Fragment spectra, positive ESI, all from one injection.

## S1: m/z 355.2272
355.2278 : 100 <C23H31O3+ (precursor)>, 337.2516 : 5, 337.2162 : 66 <C23H29O2+ (H2O lost)>, 319.2054 : 5 <C23H27O+ (2 H2O lost)>, 295.2052 : 5 <C21H27O+ (C2H4O2 lost)>, 271.1694 : 29 <C18H23O2+ (C5H8O lost)>, 253.1591 : 5 <C18H21O+ (C5H10O2 lost)>, 233.1536 : 6 <C15H21O2+ (C8H10O lost)>, 215.1429 : 8 <C15H19O+ (C8H12O2 lost)>, 191.1430 : 11 <C13H19O+ (C10H12O2 lost)>, 189.1276 : 5 <C13H17O+ (C10H14O2 lost)>, 187.1116 : 8 <C13H15O+ (C10H16O2 lost)>, 175.1118 : 5 <C12H15O+ (C11H16O2 lost)>, 173.1326 : 7, 173.0961 : 5 <C12H13O+ (C11H18O2 lost)>, 171.1167 : 5 <C13H15+ (C10H16O3 lost)>, 159.0808 : 6 <C11H11O+ (C12H20O2 lost)>, 147.1168 : 5, 147.0803 : 5 <C10H11O+>, 145.1011 : 6, 135.0804 : 18, 133.1011 : 6, 123.0804 : 23, 121.1012 : 5, 121.0648 : 9 <C8H9O+>, 119.0855 : 6 <C9H11+>, 113.0596 : 5 <C6H9O2+>, 109.1012 : 5 <C8H13+>, 107.0855 : 9 <C8H11+>, 105.0699 : 6 <C8H9+>, 97.0649 : 6 <C6H9O+>, 95.0855 : 9 <C7H11+>, 93.0699 : 6 <C7H9+>, 83.0493 : 8 <C5H7O+>, 81.0700 : 6 <C6H9+>, 69.0703 : 5 <C5H9+>
Call: Composition C23H31O3+; not identified further. Estimated probability 1.00. It comes off at 4.8 min.
Structure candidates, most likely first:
- Prorenoate, CC12CCC(=O)C=C1C1CC1C1C2CCC2(C)C1CCC2(O)CCC(=O)O as [M+H-H2O]+, p=0.30
- Melengestrol, C=C1CC2C3C=C(C)C4=CC(=O)CCC4(C)C3CCC2(C)C1(O)C(C)=O as [M+H]+, p=0.16
- C=CCC1CC(C)(C)C(C=CC(C)=CC=CC(C)=CC(=O)O)=C(C)C1=O as [M+H]+, p=0.06
- CC12CCC(=O)CC1=CCC1C2CCC2(C)C1C1CC1C21CCC(=O)O1 as [M+H]+, p=0.05
- CC12CCC(=O)C=C1C=CC1C3CCC4(CCC(=O)O4)C3(C)CCC12C as [M+H]+, p=0.04
- not listed, p=0.39

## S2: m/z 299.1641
299.1645 : 100 <C19H23O3+ (precursor)>, 281.1900 : 2, 281.1539 : 2 <C19H21O2+ (H2O lost)>, 253.1585 : 4 <C18H21O+ (CH2O2 lost)>, 239.1431 : 23 <C17H19O+ (C2H4O2 lost)>, 237.1276 : 4 <C17H17O+ (C2H6O2 lost)>, 225.1276 : 2 <C16H17O+ (C3H6O2 lost)>, 211.1119 : 3 <C15H15O+ (C4H8O2 lost)>, 191.1066 : 2 <C12H15O2+ (C7H8O lost)>, 177.0910 : 10 <C11H13O2+ (C8H10O lost)>, 175.1117 : 10 <C12H15O+ (C7H8O2 lost)>, 173.0961 : 3 <C12H13O+ (C7H10O2 lost)>, 171.0806 : 3 <C12H11O+ (C7H12O2 lost)>, 161.0961 : 9 <C11H13O+ (C8H10O2 lost)>, 159.1166 : 2, 159.0806 : 8 <C11H11O+ (C8H12O2 lost)>, 157.1015 : 2, 149.0961 : 5 <C10H13O+ (C9H10O2 lost)>, 147.0804 : 8 <C10H11O+ (C9H12O2 lost)>, 145.1013 : 3, 139.0753 : 2 <C8H11O2+ (C11H12O lost)>, 135.0804 : 12, 133.1012 : 3, 133.0648 : 3 <C9H9O+ (C10H14O2 lost)>, 131.0855 : 18, 123.0805 : 3, 121.1012 : 2, 121.0648 : 4 <C8H9O+ (C11H14O2 lost)>, 119.0855 : 7 <C9H11+ (C10H12O3 lost)>, 117.0699 : 8 <C9H9+ (C10H14O3 lost)>, 109.0648 : 2 <C7H9O+ (C12H14O2 lost)>, 107.0855 : 3 <C8H11+ (C11H12O3 lost)>, 105.0699 : 13 <C8H9+ (C11H14O3 lost)>, 95.0855 : 5 <C7H11+>, 93.0699 : 6 <C7H9+>, 81.0700 : 17 <C6H9+>
Call: Composition C19H23O3+; not identified further. Estimated probability 0.99. It comes off at 4.8 min.
Structure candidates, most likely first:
- androsta-1,4-diene-3,11,17-trione, CC12C=CC(=O)C=C1CCC1C2C(=O)CC2(C)C(=O)CCC12 as [M+H]+, p=0.18
- CC12CCC3C(C=CC4=CC(=O)C=CC43C)C1CCC(=O)O2 as [M+H]+, p=0.14
- CC12CCC3(O)C(CCC4=CC(=O)C=CC43C)C1CCC(=O)O2 as [M+H-H2O]+, p=0.06
- CC12CCC3C(C=CC4=CC(=O)C=CC43C)C1CC(=O)OC2 as [M+H]+, p=0.05
- CC12CCC3C(CCC4=CC(=O)C=CC43C)C1C(O)CC(=O)O2 as [M+H-H2O]+, p=0.05
- not listed, p=0.52

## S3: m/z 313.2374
295.2268 : 96 <C18H31O3+ (H2O lost)>, 277.2162 : 84 <C18H29O2+ (2 H2O lost)>, 259.2056 : 13 <C18H27O+ (3 H2O lost)>, 189.1122 : 33, 179.1428 : 9 <C12H19O+ (C6H14O3 lost)>, 169.1223 : 39, 163.1118 : 19 <C11H15O+ (C7H18O3 lost)>, 161.1324 : 16, 153.1273 : 16 <C10H17O+ (C8H16O3 lost)>, 151.1117 : 11 <C10H15O+ (C8H18O3 lost)>, 147.1168 : 9, 145.1011 : 11, 141.1273 : 100, 135.1168 : 30, 133.1012 : 16, 127.1117 : 15 <C8H15O+ (C10H18O3 lost)>, 125.0961 : 37 <C8H13O+ (C10H20O3 lost)>, 123.1168 : 10, 121.1011 : 17, 119.0856 : 11 <C9H11+ (C9H22O4 lost)>, 109.1012 : 36 <C8H13+>, 107.0855 : 33 <C8H11+>, 105.0699 : 10 <C8H9+>, 99.0804 : 38 <C6H11O+>, 97.1012 : 37 <C7H13+>, 95.0855 : 26 <C7H11+>, 93.0699 : 28 <C7H9+>, 83.0857 : 23 <C6H11+>, 83.0493 : 11 <C5H7O+>, 81.0700 : 34 <C6H9+>, 79.0544 : 16 <C6H7+>, 71.0859 : 39 <C5H11+>, 71.0495 : 12, 69.0702 : 13 <C5H9+>, 67.0546 : 35 <C5H7+>, 55.0548 : 15 <C4H7+>
Call: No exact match. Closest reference: FA 18:2;O3 ([M+H-H2O]+ 311.2217), shifted by +2.0157 (+H2). Ion formula C18H33O4+. Treat the relationship as a lead only. It comes off at 4.8 min.

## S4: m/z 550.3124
184.0733 : 100 <C5H15NO4P+>, 124.9998 : 6 <C2H6O4P+>, 104.1070 : 16 <C5H14NO+>, 86.0965 : 12 <C5H12N+>, 60.0812 : 3
Call: Composition C26H49NO9P+; not identified further. Likely class: Glycerophospholipids. Estimated probability 0.93. It comes off at 4.8 min.

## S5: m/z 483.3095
483.3100 : 100 <C30H43O5+ (precursor)>, 465.3080 : 45, 233.1533 : 31, 231.1381 : 48 <C15H19O2+>, 213.1276 : 32 <C15H17O+>, 203.1432 : 29 <C14H19O+>, 201.1273 : 33 <C14H17O+>, 189.1271 : 29 <C13H17O+>, 187.1481 : 37 <C14H19+>, 185.1324 : 42, 175.1482 : 41 <C13H19+>, 175.1117 : 31 <C12H15O+>, 173.1326 : 75, 171.1166 : 40 <C13H15+>, 161.1325 : 37, 161.0960 : 37 <C11H13O+>, 159.1170 : 51, 157.1014 : 41, 149.0960 : 35 <C10H13O+>, 147.1169 : 39, 145.1012 : 58, 135.1167 : 34, 135.0805 : 53, 133.1012 : 54, 131.0854 : 39, 121.1011 : 65, 121.0647 : 32 <C8H9O+>, 119.0856 : 70 <C9H11+>, 109.1012 : 63 <C8H13+>, 107.0855 : 78 <C8H11+>, 105.0699 : 54 <C8H9+>, 95.0855 : 60 <C7H11+>, 93.0699 : 44 <C7H9+>, 83.0493 : 46 <C5H7O+>, 81.0701 : 44 <C6H9+>, 69.0702 : 33 <C5H9+>
Call: Level 3: related to the [M+H]+ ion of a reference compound, CC1(C(=O)O)CCC2(C)CCC3(C)C(=C2C1)CC(=O)C1C2(C)CCC(=O)C(C)(C)C2CCC13C, with +O -H2 (+13.9793 Da). That gives C30H42O5 ([M+H]+). Reads as CH2 oxidized to a carbonyl. The link is tentative. It comes off at 4.8 min.

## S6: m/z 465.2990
447.2926 : 72, 324.2614 : 48, 213.1273 : 46 <C15H17O+>, 201.1277 : 48, 199.1117 : 42, 197.1325 : 44 <C15H17+>, 187.1483 : 40 <C14H19+>, 187.1117 : 41, 185.1326 : 50 <C14H17+>, 175.1121 : 44 <C12H15O+>, 173.1324 : 59, 171.1169 : 43 <C13H15+>, 161.1326 : 43, 161.0960 : 52 <C11H13O+>, 159.1170 : 56, 157.1011 : 45, 151.0756 : 84, 149.0963 : 52 <C10H13O+>, 147.1169 : 51, 145.1011 : 77, 135.1166 : 54, 135.0806 : 55, 133.1012 : 77, 131.0857 : 46, 123.1167 : 44, 123.0806 : 48, 121.1011 : 81, 121.0650 : 42 <C8H9O+>, 119.0856 : 88 <C9H11+>, 109.1012 : 88 <C8H13+>, 109.0649 : 42 <C7H9O+>, 107.0856 : 100 <C8H11+>, 95.0856 : 91 <C7H11+>, 93.0699 : 62 <C7H9+>, 81.0700 : 75 <C6H9+>, 69.0703 : 44 <C5H9+>
Call: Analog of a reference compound (CC1(C(=O)O)CCC2(C)CCC3(C)C(=C2C1)CC(=O)C1C2(C)CCC(=O)C(C)(C)C2CCC13C); mass difference -4.0313, -H4. That gives C30H40O4 ([M+H]+). Suggests four fewer hydrogens (two more double bonds or rings). The scaffold is a hypothesis. It comes off at 4.8 min.

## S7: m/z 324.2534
324.2531 : 100 <C19H34NO3+ (precursor)>, 307.2264 : 20 <C19H31O3+ (NH3 lost)>, 306.2433 : 67 <C19H32NO2+ (H2O lost)>, 306.2073 : 25, 275.2009 : 26 <C18H27O2+ (CH7NO lost)>, 274.2163 : 12 <C18H28NO+ (CH6O2 lost)>, 236.1646 : 43 <C14H22NO2+ (C5H12O lost)>, 176.1432 : 14 <C12H18N+ (C7H16O3 lost)>, 163.1118 : 21 <C11H15O+ (C8H19NO2 lost)>, 159.1167 : 14, 149.0960 : 18 <C10H13O+ (C9H21NO2 lost)>, 147.1166 : 15, 145.1012 : 19, 135.1168 : 17, 133.1010 : 24, 131.0855 : 16, 125.0962 : 20 <C8H13O+ (C11H21NO2 lost)>, 121.1011 : 24, 119.0855 : 23 <C9H11+>, 109.1012 : 26 <C8H13+>, 107.0855 : 29 <C8H11+>, 105.0698 : 22 <C8H9+>, 97.1012 : 22 <C7H13+>, 95.0855 : 49 <C7H11+>, 95.0490 : 13 <C6H7O+>, 94.0652 : 22 <C6H8N+>, 93.0699 : 26 <C7H9+>, 91.0544 : 14 <C7H7+>, 83.0856 : 30 <C6H11+>, 81.0700 : 45 <C6H9+>, 80.0497 : 11 <C5H6N+>, 79.0545 : 20 <C6H7+>, 69.0702 : 25 <C5H9+>, 67.0546 : 28 <C5H7+>, 57.0703 : 11 <C4H9+>, 55.0548 : 22 <C4H7+>
Call: Composition C19H34NO3+; not identified further. Estimated probability 0.99. It comes off at 4.9 min.

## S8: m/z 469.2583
451.2477 : 18 <C28H35O5+ (H2O lost)>, 409.2368 : 100 <C26H33O4+ (C2H4O2 lost)>, 405.3185 : 11, 213.1636 : 11 <C16H21+>, 203.1432 : 13 <C14H19O+>, 201.1635 : 27 <C15H21+>, 199.1480 : 21 <C15H19+>, 197.1323 : 13 <C15H17+>, 189.1636 : 24 <C14H21+>, 187.1480 : 32 <C14H19+>, 185.1324 : 19 <C14H17+>, 175.1481 : 19 <C13H19+>, 173.1324 : 23, 171.1166 : 15 <C13H15+>, 161.1324 : 17, 159.1168 : 25, 157.1010 : 17, 151.0753 : 11 <C9H11O2+>, 149.0961 : 13 <C10H13O+>, 147.1167 : 22, 145.1011 : 25, 135.1167 : 18, 135.0803 : 11, 133.1011 : 30, 131.0855 : 14, 123.1167 : 15, 123.0804 : 12, 121.1011 : 36, 119.0855 : 35 <C9H11+>, 109.1012 : 32 <C8H13+>, 107.0855 : 37 <C8H11+>, 105.0699 : 21 <C8H9+>, 95.0855 : 36 <C7H11+>, 93.0699 : 26 <C7H9+>, 81.0700 : 21 <C6H9+>, 69.0702 : 12 <C5H9+>
Call: Ion formula probably C28H37O6+. Estimated probability 0.77. It comes off at 4.9 min.

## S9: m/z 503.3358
503.3354 : 88 <C30H47O6+ (precursor)>, 485.3262 : 38 <C30H45O5+ (H2O lost)>, 467.3211 : 35, 457.3371 : 45, 313.2164 : 31, 233.1537 : 54 <C15H21O2+>, 219.1380 : 31, 215.1430 : 40 <C15H19O+>, 205.1588 : 31, 203.1430 : 40, 191.1430 : 41, 189.1637 : 33 <C14H21+>, 189.1275 : 41, 187.1481 : 99 <C14H19+>, 185.1324 : 48, 175.1482 : 55 <C13H19+>, 173.1324 : 59, 171.1169 : 34 <C13H15+>, 161.1326 : 45, 161.0964 : 52 <C11H13O+>, 159.1167 : 56, 149.0960 : 34 <C10H13O+>, 147.1170 : 56, 145.1011 : 49, 135.1166 : 42, 135.0806 : 32, 133.1012 : 74, 121.1012 : 79, 119.0856 : 68 <C9H11+>, 109.1012 : 66 <C8H13+>, 107.0856 : 91 <C8H11+>, 105.0699 : 36 <C8H9+>, 99.0803 : 31, 95.0855 : 100 <C7H11+>, 93.0700 : 44 <C7H9+>, 81.0700 : 44 <C6H9+>
Call: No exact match. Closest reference: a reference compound, CC1(C(=O)O)CCC2(C)CCC3(C)C(=C2C1)CC(=O)C1C2(C)CCC(=O)C(C)(C)C2CCC13C ([M+H]+ 469.3312), shifted by +34.0055 (+H2O2). Ion C30H47O6+, neutral C30H46O6. The link is tentative. It comes off at 4.9 min.

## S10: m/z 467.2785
407.2201 : 53, 201.1638 : 34 <C15H21+>, 199.1477 : 41 <C15H19+>, 199.1118 : 35 <C14H15O+>, 197.1325 : 34 <C15H17+>, 189.1272 : 34 <C13H17O+>, 187.1480 : 64 <C14H19+>, 187.1118 : 39 <C13H15O+>, 185.1322 : 52 <C14H17+>, 175.1480 : 39 <C13H19+>, 173.1323 : 67, 171.1168 : 50 <C13H15+>, 161.1324 : 48, 161.0962 : 40 <C11H13O+>, 159.1169 : 70, 157.1013 : 49, 151.0753 : 38 <C9H11O2+>, 149.0960 : 42 <C10H13O+>, 147.1167 : 62, 145.1011 : 74, 135.1166 : 44, 135.0804 : 49, 133.1011 : 68, 131.0855 : 40, 123.1167 : 35, 123.0805 : 46, 121.1010 : 81, 119.0855 : 91 <C9H11+>, 113.0597 : 52 <C6H9O2+>, 109.1012 : 100 <C8H13+>, 107.0855 : 94 <C8H11+>, 105.0700 : 50 <C8H9+>, 95.0855 : 90 <C7H11+>, 93.0698 : 55 <C7H9+>, 81.0700 : 58 <C6H9+>, 69.0703 : 35 <C5H9+>
Call: Composition C29H39O5+; not identified further. Estimated probability 0.94. It comes off at 5.0 min.

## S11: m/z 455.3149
437.3143 : 55, 203.1432 : 55 <C14H19O+>, 201.1272 : 42 <C14H17O+>, 199.1481 : 40 <C15H19+>, 197.1322 : 34 <C15H17+>, 189.1275 : 43 <C13H17O+>, 187.1480 : 48 <C14H19+>, 187.1119 : 46 <C13H15O+>, 185.1323 : 67 <C14H17+>, 183.1171 : 46 <C14H15+>, 175.1481 : 44 <C13H19+>, 175.1119 : 37 <C12H15O+>, 173.1323 : 66, 173.0961 : 52 <C12H13O+>, 171.1168 : 47 <C13H15+>, 163.1117 : 40 <C11H15O+>, 161.1325 : 51, 161.0959 : 36 <C11H13O+>, 159.1168 : 84, 157.1012 : 40, 147.1168 : 70, 145.1011 : 65, 135.1168 : 63, 135.0805 : 36, 133.1011 : 69, 131.0855 : 40, 123.1167 : 43, 121.1011 : 85, 119.0855 : 82 <C9H11+>, 109.1012 : 86 <C8H13+>, 107.0855 : 100 <C8H11+>, 105.0698 : 50 <C8H9+>, 95.0855 : 97 <C7H11+>, 93.0699 : 60 <C7H9+>, 81.0700 : 61 <C6H9+>, 69.0702 : 43 <C5H9+>
Call: Composition C29H43O4+; not identified further. Estimated probability 1.00. It comes off at 5.0 min.

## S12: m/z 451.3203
433.3185 : 40, 409.2354 : 31, 405.3177 : 75, 217.1585 : 31 <C15H21O+>, 213.1635 : 42, 201.1637 : 75, 199.1481 : 62 <C15H19+>, 197.1325 : 31 <C15H17+>, 189.1637 : 44 <C14H21+>, 187.1480 : 92 <C14H19+>, 185.1323 : 44, 175.1480 : 49 <C13H19+>, 173.1325 : 75, 171.1169 : 57 <C13H15+>, 163.1481 : 32 <C12H19+>, 161.1325 : 54, 159.1168 : 78, 157.1013 : 55, 147.1167 : 72, 145.1011 : 86, 135.1167 : 52, 135.0804 : 33, 133.1011 : 75, 131.0855 : 43, 123.1168 : 42, 123.0803 : 32, 121.1011 : 86, 119.0855 : 100 <C9H11+>, 109.1012 : 84 <C8H13+>, 107.0855 : 88 <C8H11+>, 105.0699 : 48 <C8H9+>, 95.0855 : 98 <C7H11+>, 93.0698 : 52 <C7H9+>, 83.0493 : 32 <C5H7O+>, 81.0700 : 64 <C6H9+>, 69.0702 : 34 <C5H9+>
Call: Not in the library, but it fragments like a known compound (CC1(C(=O)O)CCC2(C)CCC3(C)C(=C2C1)CC(=O)C1C2(C)CCC(=O)C(C)(C)C2CCC13C) offset by -18.0106 = -H2O. Ion formula C30H43O3+. Treat the relationship as a lead only. It comes off at 5.0 min.

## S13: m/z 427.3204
427.3264 : 52, 409.3119 : 25, 287.1999 : 21, 269.1897 : 20, 199.1482 : 31 <C15H19+>, 187.1482 : 25 <C14H19+>, 185.1326 : 24 <C14H17+>, 175.1484 : 29 <C13H19+>, 175.1116 : 21 <C12H15O+>, 173.1324 : 43, 173.0961 : 19, 171.1167 : 27 <C13H15+>, 163.1479 : 24 <C12H19+>, 161.1326 : 38, 159.1169 : 52, 157.1013 : 30, 149.1325 : 28 <C11H17+>, 147.1169 : 60, 145.1012 : 48, 137.1324 : 22 <C10H17+>, 135.1167 : 44, 133.1012 : 56, 131.0855 : 37, 123.1167 : 39, 121.1011 : 55, 119.0856 : 52 <C9H11+>, 109.1012 : 100 <C8H13+>, 109.0649 : 23 <C7H9O+>, 107.0855 : 85 <C8H11+>, 105.0699 : 37 <C8H9+>, 95.0855 : 83 <C7H11+>, 93.0699 : 46 <C7H9+>, 83.0857 : 32 <C6H11+>, 81.0700 : 63 <C6H9+>, 69.0702 : 43 <C5H9+>, 67.0546 : 24 <C5H7+>
Call: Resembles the [M+H-H2O]+ spectrum of enoxolone (CC1(C(=O)O)CCC2(C)CCC3(C)C(=CC(=O)C4C5(C)CCC(O)C(C)(C)C5CCC43C)C2C1, m/z 453.3363); the precursor differs by -C2H2. Ion formula C28H43O3+. The scaffold is a hypothesis. It comes off at 5.0 min.

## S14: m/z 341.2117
341.2104 : 14 <C22H29O3+ (precursor)>, 323.2374 : 10, 323.2003 : 6 <C22H27O2+ (H2O lost)>, 217.1591 : 5 <C15H21O+ (C7H8O2 lost)>, 203.1432 : 12 <C14H19O+ (C8H10O2 lost)>, 199.1480 : 5 <C15H19+ (C7H10O3 lost)>, 185.1325 : 9 <C14H17+ (C8H12O3 lost)>, 173.1322 : 5, 171.1170 : 5 <C13H15+ (C9H14O3 lost)>, 161.1325 : 5, 161.0961 : 13 <C11H13O+ (C11H16O2 lost)>, 159.1167 : 6, 157.1012 : 5, 151.0754 : 8 <C9H11O2+ (C13H18O lost)>, 149.1325 : 6 <C11H17+ (C11H12O3 lost)>, 149.0962 : 7 <C10H13O+ (C12H16O2 lost)>, 147.1167 : 6, 147.0804 : 16 <C10H11O+ (C12H18O2 lost)>, 145.1010 : 7, 137.0597 : 100 <C8H9O2+>, 135.1167 : 7, 135.0804 : 18, 133.1011 : 9, 123.1167 : 8, 123.0804 : 5, 121.1012 : 10, 121.0647 : 13 <C8H9O+>, 119.0856 : 7 <C9H11+>, 109.1012 : 13 <C8H13+>, 107.0856 : 12 <C8H11+>, 105.0699 : 5 <C8H9+>, 95.0855 : 18 <C7H11+>, 93.0699 : 9 <C7H9+>, 83.0857 : 5 <C6H11+>, 81.0700 : 15 <C6H9+>, 69.0702 : 7 <C5H9+>
Call: Composition C22H29O3+; not identified further. Estimated probability 0.98. It comes off at 5.0 min.

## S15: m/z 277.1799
277.1799 : 10 <C17H25O3+ (precursor)>, 259.2057 : 6, 231.1743 : 7, 231.1383 : 6 <C15H19O2+ (C2H6O lost)>, 203.1794 : 5, 175.1117 : 6, 165.0910 : 4 <C10H13O2+ (C7H12O lost)>, 163.1117 : 7 <C11H15O+ (C6H10O2 lost)>, 161.1325 : 5, 161.0961 : 5 <C11H13O+ (C6H12O2 lost)>, 151.1117 : 5, 149.1325 : 8 <C11H17+ (C6H8O3 lost)>, 149.0961 : 6 <C10H13O+ (C7H12O2 lost)>, 147.1167 : 10, 137.0597 : 100 <C8H9O2+ (C9H16O lost)>, 135.1167 : 15, 133.1011 : 9, 121.1011 : 13, 119.0855 : 6 <C9H11+ (C8H14O3 lost)>, 111.0804 : 10 <C7H11O+ (C10H14O2 lost)>, 111.0440 : 12 <C6H7O2+ (C11H18O lost)>, 109.1012 : 7 <C8H13+ (C9H12O3 lost)>, 109.0648 : 9 <C7H9O+ (C10H16O2 lost)>, 107.0855 : 14 <C8H11+ (C9H14O3 lost)>, 105.0699 : 5 <C8H9+ (C9H16O3 lost)>, 97.0648 : 4 <C6H9O+ (C11H16O2 lost)>, 95.0855 : 13 <C7H11+ (C10H14O3 lost)>, 93.0699 : 14 <C7H9+ (C10H16O3 lost)>, 91.0542 : 5 <C7H7+ (C10H18O3 lost)>, 83.0856 : 5 <C6H11+ (C11H14O3 lost)>, 81.0700 : 23 <C6H9+ (C11H16O3 lost)>, 79.0544 : 8 <C6H7+ (C11H18O3 lost)>, 69.0702 : 7 <C5H9+>, 67.0546 : 9 <C5H7+>, 55.0547 : 5 <C4H7+>, 55.0183 : 5 <C3H3O+>
Call: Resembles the [M+H]+ spectrum of 4,4a-Dimethyl-6-prop-1-en-2-yl-1,3,4,5,6,7-hexahydronaphthalen-2-one (C=C(C)C1CC=C2CC(=O)CC(C)C2(C)C1, m/z 219.1743); the precursor differs by +C2H2O2. Formula C17H24O3, [M+H]+. The formula is firmer than the structure. It comes off at 5.0 min.

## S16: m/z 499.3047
481.3053 : 44, 235.1322 : 53 <C14H19O3+>, 233.1174 : 48 <C14H17O3+>, 217.1222 : 46 <C14H17O2+>, 201.1275 : 55 <C14H17O+>, 189.1273 : 62 <C13H17O+>, 187.1482 : 62 <C14H19+>, 187.1116 : 69 <C13H15O+>, 175.1480 : 50 <C13H19+>, 175.1119 : 74 <C12H15O+>, 173.1325 : 75, 173.0960 : 99 <C12H13O+>, 171.1169 : 54 <C13H15+>, 163.1119 : 44 <C11H15O+>, 161.1327 : 49, 161.0963 : 56 <C11H13O+>, 159.1167 : 88, 157.1010 : 44, 151.0755 : 58 <C9H11O2+>, 149.0961 : 45 <C10H13O+>, 147.1168 : 65, 147.0805 : 43 <C10H11O+>, 145.1011 : 80, 135.1167 : 45, 135.0805 : 78, 133.1011 : 79, 123.0805 : 53, 121.1011 : 86, 119.0856 : 90 <C9H11+>, 109.1013 : 65 <C8H13+>, 109.0646 : 47 <C7H9O+>, 107.0855 : 94 <C8H11+>, 105.0699 : 54 <C8H9+>, 95.0856 : 100 <C7H11+>, 93.0698 : 66 <C7H9+>, 81.0701 : 64 <C6H9+>
Call: Composition C30H43O6+; not identified further. Estimated probability 1.00. It comes off at 5.1 min.

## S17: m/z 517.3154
499.3095 : 65, 481.2936 : 36 <C30H41O5+ (2 H2O lost)>, 471.2686 : 49, 201.1271 : 41 <C14H17O+>, 190.0499 : 49, 189.1273 : 41 <C13H17O+>, 187.1481 : 100 <C14H19+>, 185.1323 : 42 <C14H17+>, 175.1484 : 38 <C13H19+>, 173.1327 : 69, 171.1166 : 40 <C13H15+>, 163.1114 : 43 <C11H15O+>, 161.1324 : 49, 161.0963 : 48 <C11H13O+>, 159.1167 : 65, 157.1013 : 40, 149.0960 : 43 <C10H13O+>, 147.1170 : 61, 145.1011 : 60, 135.1166 : 46, 135.0804 : 73, 133.1011 : 69, 131.0856 : 35, 125.0957 : 36 <C8H13O+>, 123.0803 : 45, 121.1011 : 77, 119.0857 : 94 <C9H11+>, 109.1012 : 57 <C8H13+>, 107.0856 : 98 <C8H11+>, 105.0699 : 52 <C8H9+>, 99.0806 : 35 <C6H11O+>, 95.0856 : 85 <C7H11+>, 95.0491 : 36 <C6H7O+>, 93.0700 : 50 <C7H9+>, 81.0701 : 58 <C6H9+>, 69.0702 : 33 <C5H9+>
Call: Ion C30H45O7+, likely [M+H]+ of C30H44O7; structure open. Estimated probability 0.77. It comes off at 5.1 min.

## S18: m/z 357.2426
357.2426 : 100 <C23H33O3+ (precursor)>, 339.2318 : 59 <C23H31O2+ (H2O lost)>, 321.2212 : 17 <C23H29O+ (2 H2O lost)>, 255.1743 : 9 <C18H23O+ (C5H10O2 lost)>, 201.1272 : 11 <C14H17O+ (C9H16O2 lost)>, 199.1480 : 11 <C15H19+ (C8H14O3 lost)>, 189.1272 : 8 <C13H17O+ (C10H16O2 lost)>, 185.1321 : 7 <C14H17+ (C9H16O3 lost)>, 175.1481 : 13 <C13H19+ (C10H14O3 lost)>, 175.1118 : 8 <C12H15O+ (C11H18O2 lost)>, 173.1324 : 14, 171.1169 : 13 <C13H15+ (C10H18O3 lost)>, 161.1325 : 9, 161.0962 : 11 <C11H13O+ (C12H20O2 lost)>, 159.1169 : 13, 157.1010 : 10, 151.1119 : 7 <C10H15O+>, 149.0961 : 11 <C10H13O+>, 147.1169 : 10, 145.1012 : 11, 137.0961 : 9 <C9H13O+>, 135.1168 : 9, 135.0804 : 24, 133.1011 : 17, 123.0804 : 16, 121.1012 : 18, 119.0856 : 19 <C9H11+>, 111.0804 : 8 <C7H11O+>, 109.1012 : 13 <C8H13+>, 107.0856 : 20 <C8H11+>, 105.0700 : 10 <C8H9+>, 99.0804 : 8, 95.0856 : 18 <C7H11+>, 93.0700 : 12 <C7H9+>, 81.0701 : 12 <C6H9+>, 69.0702 : 7 <C5H9+>
Call: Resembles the [M+H-H2O]+ spectrum of 7-hydroxy-10-(hydroxymethyl)-4,8,11,15-tetramethylbicyclo[11.2.0]pentadeca-4,8,14-trien-6-one (CC1=CC(=O)C(O)C(C)=CC(CO)C(C)CC2C=C(C)C2CC1, m/z 301.2162); the precursor differs by +C3H4O. That gives C23H33O3+. The formula is firmer than the structure. It comes off at 5.1 min.

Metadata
Source given for the study: environmental samples
Acquired on: Q Exactive
Sample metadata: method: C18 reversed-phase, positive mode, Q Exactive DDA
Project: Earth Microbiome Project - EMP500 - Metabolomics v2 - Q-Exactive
